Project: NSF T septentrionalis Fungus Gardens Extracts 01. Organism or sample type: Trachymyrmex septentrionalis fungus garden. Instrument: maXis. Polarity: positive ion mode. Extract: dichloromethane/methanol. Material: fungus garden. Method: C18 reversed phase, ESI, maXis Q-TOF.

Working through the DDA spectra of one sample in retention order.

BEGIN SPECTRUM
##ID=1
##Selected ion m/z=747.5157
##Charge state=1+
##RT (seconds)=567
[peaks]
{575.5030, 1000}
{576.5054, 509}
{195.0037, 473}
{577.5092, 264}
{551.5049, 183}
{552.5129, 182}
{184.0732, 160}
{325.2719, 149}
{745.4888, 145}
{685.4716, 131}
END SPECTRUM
C40H76O10P+; most likely C40H75O10P as [M+H]+. No structure assigned. Likely class: Glycerophospholipids.
Annotated peaks: 184.0732: C9H12O4+•; 325.2719: C20H37O3+; 551.5049: C35H67O4+; 575.5030: C37H67O4+

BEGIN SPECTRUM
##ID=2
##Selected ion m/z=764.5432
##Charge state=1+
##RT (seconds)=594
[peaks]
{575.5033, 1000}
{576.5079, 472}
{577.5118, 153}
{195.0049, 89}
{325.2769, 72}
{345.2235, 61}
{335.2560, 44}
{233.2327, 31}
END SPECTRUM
Level 3: PG 34:2 | C40H75O10P | [M+NH4]+. Sum composition; the individual chains are not resolved.
Annotated peaks: 195.0049: C5H8O6P+; 575.5033: C37H67O4+

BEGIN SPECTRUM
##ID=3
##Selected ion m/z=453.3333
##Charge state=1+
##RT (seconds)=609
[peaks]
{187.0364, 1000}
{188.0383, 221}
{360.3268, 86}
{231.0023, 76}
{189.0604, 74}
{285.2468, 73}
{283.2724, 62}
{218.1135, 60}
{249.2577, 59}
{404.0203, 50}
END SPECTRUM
Composition C28H46NaO3+; not identified further. This ion alone may not settle the call.
Annotated peaks: 187.0364: C9H8NaO3+; 249.2577: C18H33+

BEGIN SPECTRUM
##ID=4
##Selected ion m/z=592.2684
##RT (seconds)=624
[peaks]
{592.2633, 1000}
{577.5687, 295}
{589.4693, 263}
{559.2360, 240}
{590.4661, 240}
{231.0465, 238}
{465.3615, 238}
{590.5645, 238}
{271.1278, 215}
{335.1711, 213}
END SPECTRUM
No annotation.

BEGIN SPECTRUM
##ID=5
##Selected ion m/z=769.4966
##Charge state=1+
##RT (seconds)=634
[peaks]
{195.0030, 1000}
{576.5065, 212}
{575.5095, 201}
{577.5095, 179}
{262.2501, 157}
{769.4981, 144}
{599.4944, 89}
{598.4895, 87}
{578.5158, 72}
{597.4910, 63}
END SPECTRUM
C40H75NaO10P+; most likely C40H75O10P as [M+Na]+. No structure assigned.
Annotated peaks: 195.0030: C3H9NaO6P+; 769.4981: C40H75NaO10P+ (precursor)
